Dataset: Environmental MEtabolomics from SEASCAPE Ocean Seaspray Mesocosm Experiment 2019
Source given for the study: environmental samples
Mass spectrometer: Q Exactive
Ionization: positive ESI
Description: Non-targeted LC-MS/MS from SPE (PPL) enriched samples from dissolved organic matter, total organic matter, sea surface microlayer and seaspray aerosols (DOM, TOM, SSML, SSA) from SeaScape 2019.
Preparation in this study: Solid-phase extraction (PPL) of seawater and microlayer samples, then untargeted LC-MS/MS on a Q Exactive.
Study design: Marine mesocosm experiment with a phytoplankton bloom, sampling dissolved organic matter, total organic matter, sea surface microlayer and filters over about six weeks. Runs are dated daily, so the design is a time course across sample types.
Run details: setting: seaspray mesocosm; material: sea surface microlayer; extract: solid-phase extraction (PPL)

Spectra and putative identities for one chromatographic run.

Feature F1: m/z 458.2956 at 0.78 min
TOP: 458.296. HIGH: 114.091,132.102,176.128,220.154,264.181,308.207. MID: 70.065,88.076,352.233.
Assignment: Tentative composition C20H44NO10+.
Annotated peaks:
  70.065: C4H8N+
  88.076: C4H10NO+
  114.091: C6H12NO+
  132.102: C6H14NO2+
  176.128: C8H18NO3+
  220.154: C10H22NO4+
  264.181: C12H26NO5+ loss of C8H18O5
  308.207: C14H30NO6+ loss of C6H14O4
  352.233: C16H34NO7+ loss of C4H10O3
  458.296: C20H44NO10+ precursor

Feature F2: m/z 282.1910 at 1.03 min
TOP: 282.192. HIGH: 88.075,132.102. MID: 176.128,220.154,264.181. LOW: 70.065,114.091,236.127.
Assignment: Ion C12H28NO6+, likely [M+H]+ of C12H27NO6; structure open.
Possible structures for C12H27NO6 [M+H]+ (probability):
  OCCOCCOCCOCCN(CCO)CCO: 43%
  OCCOCCNCCOCCOCCOCCO: 10%
  OCCNCCOCCOCCOCCOCCO: 4%
  2-[2-[bis[2-(2-hydroxyethoxy)ethyl]amino]ethoxy]ethanol, OCCOCCN(CCOCCO)CCOCCO: 3%
  other: 40%
Annotated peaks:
  70.065: C4H8N+
  88.075: C4H10NO+ loss of C8H18O5
  114.091: C6H12NO+ loss of C6H16O5
  132.102: C6H14NO2+ loss of C6H14O4
  176.128: C8H18NO3+ loss of C4H10O3
  220.154: C10H22NO4+ loss of C2H6O2
  264.181: C12H26NO5+ loss of H2O
  282.192: C12H28NO6+ precursor

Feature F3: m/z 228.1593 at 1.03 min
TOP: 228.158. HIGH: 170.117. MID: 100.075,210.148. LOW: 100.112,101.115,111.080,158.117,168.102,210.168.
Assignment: The ion is C12H22NO3+.
Annotated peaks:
  100.075: C5H10NO+ loss of C7H12O2
  100.112: C6H14N+ loss of C6H8O3
  111.080: C7H11O+ loss of C5H11NO2
  158.117: C8H16NO2+ loss of C4H6O
  168.102: C9H14NO2+ loss of C3H8O
  170.117: C9H16NO2+ loss of C3H6O
  210.148: C12H20NO2+ loss of H2O
  228.158: C12H22NO3+ precursor

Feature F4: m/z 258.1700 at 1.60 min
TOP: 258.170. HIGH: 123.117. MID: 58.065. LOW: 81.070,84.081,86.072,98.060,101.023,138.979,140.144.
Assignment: Ion C13H24NO4+, likely [M+H]+ of C13H23NO4; structure open.
Possible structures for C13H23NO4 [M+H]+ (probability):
  4-oxo-4-(2,2,6,6-tetramethylpiperidin-4-yl)oxybutanoic acid, CC1(C)CC(OC(=O)CCC(=O)O)CC(C)(C)N1: 39%
  COC(=O)CC(=O)OC1CC(C)(C)NC(C)(C)C1: 7%
  other: 54%
Annotated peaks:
  58.065: C3H8N+
  81.070: C6H9+ loss of C7H15NO4
  84.081: C5H10N+ loss of C8H14O4
  98.060: C5H8NO+ loss of C8H16O3
  101.023: C4H5O3+ loss of C9H19NO
  123.117: C9H15+ loss of C4H9NO4
  140.144: C9H18N+ loss of C4H6O4
  258.170: C13H24NO4+ precursor

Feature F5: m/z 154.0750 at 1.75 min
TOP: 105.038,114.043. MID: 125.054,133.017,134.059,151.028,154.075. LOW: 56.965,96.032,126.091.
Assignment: Not annotated.

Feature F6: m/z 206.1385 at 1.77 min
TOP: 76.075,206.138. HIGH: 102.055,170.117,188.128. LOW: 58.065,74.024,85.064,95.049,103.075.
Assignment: Dexpanthenol, C9H19NO4, [M+H]+, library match (level 2). SMILES CC(C)(CO)C(O)C(=O)NCCCO. (Lipids and lipid-like molecules / Fatty Acyls).
Annotated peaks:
  58.065: C3H8N+ loss of C6H12O4
  74.024: C2H4NO2+ loss of C7H16O2
  76.075: C3H10NO+ loss of C6H10O3
  85.064: C5H9O+ loss of C4H11NO3
  95.049: C6H7O+ loss of C3H13NO3
  102.055: C4H8NO2+ loss of C5H12O2
  103.075: C5H11O2+ loss of C4H9NO2
  170.117: C9H16NO2+ loss of 2 H2O
  188.128: C9H18NO3+ loss of H2O
  206.138: C9H20NO4+ precursor

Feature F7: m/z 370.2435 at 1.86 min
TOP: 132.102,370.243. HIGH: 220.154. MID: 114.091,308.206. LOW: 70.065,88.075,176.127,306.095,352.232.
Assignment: Ion C16H36NO8+, likely [M+H]+ of C16H35NO8; structure open.
Possible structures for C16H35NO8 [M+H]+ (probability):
  OCCOCCNCCOCCOCCOCCOCCOCCO: 19%
  OCCOCCOCCOCCNCCOCCOCCOCCO: 14%
  OCCOCCOCCN(CCOCCO)CCOCCOCCO: 12%
  OCCOCCOCCOCCN(CCOCCO)CCOCCO (in silico): 3%
  other: 52%
Annotated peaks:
  70.065: C4H8N+
  88.075: C4H10NO+
  114.091: C6H12NO+
  132.102: C6H14NO2+
  176.127: C8H18NO3+ loss of C8H18O5
  220.154: C10H22NO4+ loss of C6H14O4
  308.206: C14H30NO6+ loss of C2H6O2
  352.232: C16H34NO7+ loss of H2O
  370.243: C16H36NO8+ precursor

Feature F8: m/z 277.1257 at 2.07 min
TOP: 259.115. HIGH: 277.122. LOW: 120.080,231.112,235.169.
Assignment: Unassigned.

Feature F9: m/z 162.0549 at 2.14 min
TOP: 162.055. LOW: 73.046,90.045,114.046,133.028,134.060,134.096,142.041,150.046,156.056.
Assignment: The ion is C9H8NO2+.
Possible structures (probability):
  2-(methylcarbamoyl)benzoic acid, CNC(=O)c1ccccc1C(=O)O as [M+H-H2O]+: 7%
  N-Methylphthalimide, CN1C(=O)c2ccccc2C1=O as [M+H]+: 5%
  Hippuric acid, O=C(O)CNC(=O)c1ccccc1 as [M+H-H2O]+: 4%
  other: 84%
Annotated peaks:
  133.028: C8H5O2+ loss of CH3N
  134.060: C8H8NO+ loss of CO
  162.055: C9H8NO2+ precursor

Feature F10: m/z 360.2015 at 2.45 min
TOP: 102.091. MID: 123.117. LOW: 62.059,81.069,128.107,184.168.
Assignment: Ion C17H30NO7+, likely [M+H]+ of C17H29NO7; structure open.
Possible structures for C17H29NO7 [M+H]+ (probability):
  CC1(C)CC(OC(=O)CC(CC(=O)O)C(=O)O)CC(C)(C)N1CCO (in silico): 13%
  other: 87%
Annotated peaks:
  81.069: C6H9+
  102.091: C5H12NO+
  123.117: C9H15+
  128.107: C7H14NO+

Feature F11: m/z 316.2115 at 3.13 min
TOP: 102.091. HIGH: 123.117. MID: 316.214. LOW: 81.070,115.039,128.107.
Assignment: Ion C16H30NO5+, likely [M+H]+ of C16H29NO5; structure open.
Possible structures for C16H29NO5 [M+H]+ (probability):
  COC(=O)CCC(=O)OCCN1C(C)(C)CC(O)CC1(C)C: 11%
  CC1(C)CC(OC(=O)CCCC(=O)O)CC(C)(C)N1CCO (in silico): 3%
  COC(=O)CCC(=O)OC1CC(C)(C)N(CCO)C(C)(C)C1 (in silico): 3%
  other: 83%
Annotated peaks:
  102.091: C5H12NO+
  115.039: C5H7O3+
  123.117: C9H15+ loss of C7H15NO5
  128.107: C7H14NO+ loss of C9H16O4
  316.214: C16H30NO5+ precursor

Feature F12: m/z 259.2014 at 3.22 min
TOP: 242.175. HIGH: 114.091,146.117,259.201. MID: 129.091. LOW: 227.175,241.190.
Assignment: Ion C13H27N2O3+, likely [M+H]+ of C13H26N2O3; structure open. Class: Fatty Acyls.
Possible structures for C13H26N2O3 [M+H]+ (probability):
  methyl 6-(6-aminohexanoylamino)hexanoate, COC(=O)CCCCCNC(=O)CCCCCN (in silico): 21%
  other: 79%
Annotated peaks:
  114.091: C6H12NO+ loss of C7H15NO2
  129.091: C7H13O2+ loss of C6H14N2O
  146.117: C7H16NO2+ loss of C6H11NO
  227.175: C12H23N2O2+ loss of CH4O
  241.190: C13H25N2O2+ loss of H2O
  242.175: C13H24NO3+ loss of NH3
  259.201: C13H27N2O3+ precursor
